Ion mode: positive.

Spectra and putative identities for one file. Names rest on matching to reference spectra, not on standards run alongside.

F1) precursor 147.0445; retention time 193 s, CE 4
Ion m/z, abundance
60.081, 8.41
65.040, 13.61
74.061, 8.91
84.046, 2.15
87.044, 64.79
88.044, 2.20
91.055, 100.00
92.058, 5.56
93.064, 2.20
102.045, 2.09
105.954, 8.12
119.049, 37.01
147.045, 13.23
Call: Composition C9H7O2+; not identified further.
Fragment ions: m/z 65.040 C5H5+ loss of C4H2O2; m/z 91.055 C7H7+ loss of C2O2; m/z 119.049 C8H7O+ loss of CO; m/z 147.045 C9H7O2+ (precursor)

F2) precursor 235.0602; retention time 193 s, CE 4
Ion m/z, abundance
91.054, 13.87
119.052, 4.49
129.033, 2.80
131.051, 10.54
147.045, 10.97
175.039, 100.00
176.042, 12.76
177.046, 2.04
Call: Likely formula C12H10O5 ([M+H]+, ion C12H11O5+).
Fragment ions: m/z 91.054 C7H7+; m/z 147.045 C9H7O2+ loss of C3H4O3; m/z 175.039 C10H7O3+ loss of C2H4O2

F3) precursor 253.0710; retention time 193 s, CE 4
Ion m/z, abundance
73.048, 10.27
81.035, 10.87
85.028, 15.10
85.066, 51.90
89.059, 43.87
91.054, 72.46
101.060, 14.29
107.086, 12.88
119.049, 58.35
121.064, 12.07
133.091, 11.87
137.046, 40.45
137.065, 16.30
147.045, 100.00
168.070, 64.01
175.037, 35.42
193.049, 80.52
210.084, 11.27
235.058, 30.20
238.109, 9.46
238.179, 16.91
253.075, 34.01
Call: Composition C12H13O6+; not identified further.
Fragment ions: m/z 85.028 C4H5O2+; m/z 85.066 C5H9O+; m/z 89.059 C4H9O2+; m/z 91.054 C7H7+; m/z 101.060 C5H9O2+; m/z 107.086 C8H11+; m/z 119.049 C8H7O+; m/z 121.064 C8H9O+; m/z 137.046 C4H9O5+; m/z 147.045 C9H7O2+; m/z 193.049 C10H9O4+ loss of C2H4O2

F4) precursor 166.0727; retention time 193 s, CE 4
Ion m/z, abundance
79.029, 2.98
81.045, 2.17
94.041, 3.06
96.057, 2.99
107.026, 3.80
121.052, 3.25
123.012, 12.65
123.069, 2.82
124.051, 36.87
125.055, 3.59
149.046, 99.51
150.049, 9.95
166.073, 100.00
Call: 7-MeG, C6H7N5O, [M+H]+, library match (level 2). SMILES Cn1cnc2[nH]c(=N)nc(O)c21 Could also be 9-Methylguanine (Cn1cnc2c(=O)[nH]c(N)nc21). Compound class: Imidazopyrimidines.
Fragment ions: m/z 79.029 C4H3N2+ loss of C2H5N3O; m/z 94.041 C4H4N3+ loss of C2H4N2O; m/z 96.057 C4H6N3+ loss of C2H2N2O; m/z 124.051 C5H6N3O+ loss of CH2N2; m/z 149.046 C6H5N4O+ loss of NH3; m/z 166.073 C6H8N5O+ (precursor)

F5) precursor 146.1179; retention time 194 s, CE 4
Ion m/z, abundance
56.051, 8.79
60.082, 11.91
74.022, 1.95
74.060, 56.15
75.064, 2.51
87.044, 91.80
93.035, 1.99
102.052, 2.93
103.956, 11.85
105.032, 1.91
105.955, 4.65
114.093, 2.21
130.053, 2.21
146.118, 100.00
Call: Composition C7H16NO2+; not identified further.
Fragment ions: m/z 60.082 C3H10N+ loss of C4H6O2; m/z 74.060 C3H8NO+ loss of C4H8O; m/z 87.044 C4H7O2+ loss of C3H9N; m/z 146.118 C7H16NO2+ (precursor)

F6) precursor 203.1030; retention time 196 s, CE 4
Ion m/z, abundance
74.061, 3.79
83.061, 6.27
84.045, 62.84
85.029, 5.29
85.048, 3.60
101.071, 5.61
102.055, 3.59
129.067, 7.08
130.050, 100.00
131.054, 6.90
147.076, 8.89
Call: Composition C8H15N2O4+; not identified further. Likely class: Carboxylic acids and derivatives.
Fragment ions: m/z 83.061 C4H7N2+; m/z 84.045 C4H6NO+; m/z 85.029 C4H5O2+; m/z 101.071 C4H9N2O+; m/z 129.067 C5H9N2O2+ loss of C3H6O2; m/z 130.050 C5H8NO3+ loss of C3H7NO; m/z 147.076 C5H11N2O3+ loss of C3H4O

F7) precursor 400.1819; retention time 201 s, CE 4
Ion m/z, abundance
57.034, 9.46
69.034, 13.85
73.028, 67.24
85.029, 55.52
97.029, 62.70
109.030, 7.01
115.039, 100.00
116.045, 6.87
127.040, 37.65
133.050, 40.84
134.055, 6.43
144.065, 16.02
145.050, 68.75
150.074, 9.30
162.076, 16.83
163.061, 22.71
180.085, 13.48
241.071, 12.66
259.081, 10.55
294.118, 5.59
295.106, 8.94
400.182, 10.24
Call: Likely formula C15H26O11 ([M+NH4]+, ion C15H30NO11+).
Fragment ions: m/z 57.034 C3H5O+; m/z 69.034 C4H5O+; m/z 73.028 C3H5O2+; m/z 85.029 C4H5O2+; m/z 97.029 C5H5O2+; m/z 115.039 C5H7O3+; m/z 127.040 C6H7O3+; m/z 133.050 C5H9O4+; m/z 145.050 C6H9O4+; m/z 162.076 C6H12NO4+; m/z 163.061 C6H11O5+; m/z 400.182 C15H30NO11+ (precursor)

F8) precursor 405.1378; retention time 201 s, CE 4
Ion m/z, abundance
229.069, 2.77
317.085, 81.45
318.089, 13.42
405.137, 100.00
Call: Likely formula C15H26O11 ([M+Na]+, ion C15H26NaO11+).
Fragment ions: m/z 317.085 C11H18NaO9+ loss of C4H8O2; m/z 405.137 C15H26NaO11+ (precursor)

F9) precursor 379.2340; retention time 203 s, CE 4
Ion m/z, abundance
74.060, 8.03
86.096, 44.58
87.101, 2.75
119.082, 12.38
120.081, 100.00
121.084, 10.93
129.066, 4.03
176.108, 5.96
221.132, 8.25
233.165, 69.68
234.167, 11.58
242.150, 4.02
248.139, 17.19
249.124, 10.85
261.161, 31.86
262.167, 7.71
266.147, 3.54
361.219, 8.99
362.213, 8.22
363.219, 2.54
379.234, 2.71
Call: Likely formula C19H30N4O4 ([M+H]+, ion C19H31N4O4+).
Possible structures for C19H30N4O4 [M+H]+ (probability): CC(C)CC(N)C(=O)NC(Cc1ccccc1)C(=O)NC(C(N)=O)C(C)O (in silico): 14%; CCC(C)C(N)C(=O)NC(Cc1ccccc1)C(=O)NC(C(N)=O)C(C)O (in silico): 8%; something else: 78%
Fragment ions: m/z 74.060 C3H8NO+; m/z 86.096 C5H12N+; m/z 119.082 C4H11N2O2+; m/z 120.081 C8H10N+; m/z 129.066 C5H9N2O2+; m/z 176.108 C11H14NO+; m/z 221.132 C17H17+; m/z 233.165 C14H21N2O+; m/z 242.150 C11H20N3O3+; m/z 248.139 C13H18N3O2+; m/z 249.124 C13H17N2O3+; m/z 261.161 C15H21N2O2+; m/z 379.234 C19H31N4O4+ (precursor)

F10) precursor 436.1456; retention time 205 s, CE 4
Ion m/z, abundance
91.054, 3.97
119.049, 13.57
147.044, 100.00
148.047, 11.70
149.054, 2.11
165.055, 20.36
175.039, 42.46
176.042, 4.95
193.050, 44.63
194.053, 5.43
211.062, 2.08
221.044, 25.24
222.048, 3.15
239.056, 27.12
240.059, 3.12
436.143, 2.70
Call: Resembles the [M+NH4]+ spectrum of Asperulosidic acid (CC(=O)OCC1=CC(O)C2C(C(=O)O)=COC(OC3OC(CO)C(O)C(O)C3O)C12, m/z 450.1606); the precursor differs by -CH2. (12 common, 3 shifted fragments) That gives C17H22O12 ([M+NH4]+). Suggests one CH2 fewer (demethylated form or lower homolog).
Fragment ions: m/z 91.054 C7H7+; m/z 119.049 C8H7O+; m/z 147.044 C9H7O2+; m/z 165.055 C9H9O3+; m/z 175.039 C10H7O3+; m/z 193.050 C10H9O4+; m/z 221.044 C11H9O5+; m/z 239.056 C11H11O6+; m/z 436.143 C17H26NO12+ (precursor)

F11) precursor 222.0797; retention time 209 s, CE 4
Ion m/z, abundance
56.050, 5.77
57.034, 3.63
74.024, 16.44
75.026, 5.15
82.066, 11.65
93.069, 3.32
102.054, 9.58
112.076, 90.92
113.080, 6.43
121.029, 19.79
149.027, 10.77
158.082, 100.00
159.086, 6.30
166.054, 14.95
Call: Likely formula C8H15NO4S ([M+H]+, ion C8H16NO4S+).
Possible structures for C8H15NO4S [M+H]+ (probability): CCC(=O)NC(CCS(C)=O)C(=O)O (in silico): 20%; something else: 80%
Fragment ions: m/z 56.050 C3H6N+; m/z 74.024 C2H4NO2+; m/z 82.066 C5H8N+; m/z 112.076 C6H10NO+; m/z 121.029 C7H5O2+; m/z 149.027 C5H9O3S+ loss of C3H7NO; m/z 158.082 C7H12NO3+ loss of CH4OS; m/z 166.054 C5H12NO3S+ loss of C3H4O

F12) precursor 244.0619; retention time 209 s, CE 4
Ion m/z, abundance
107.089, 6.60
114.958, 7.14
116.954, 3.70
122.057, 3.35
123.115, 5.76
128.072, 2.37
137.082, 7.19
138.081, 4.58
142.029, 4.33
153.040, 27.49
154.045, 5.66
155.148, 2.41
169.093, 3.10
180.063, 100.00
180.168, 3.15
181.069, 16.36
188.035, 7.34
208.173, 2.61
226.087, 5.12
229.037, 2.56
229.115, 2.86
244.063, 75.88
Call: Likely formula C8H15NO4S ([M+Na]+, ion C8H15NNaO4S+). Likely class: Carboxylic acids and derivatives. This ion alone may not settle the call.
Fragment ions: m/z 137.082 C5H13O4+; m/z 180.063 C7H11NNaO3+ loss of CH4OS; m/z 188.035 C5H11NNaO3S+ loss of C3H4O; m/z 244.063 C8H15NNaO4S+ (precursor)
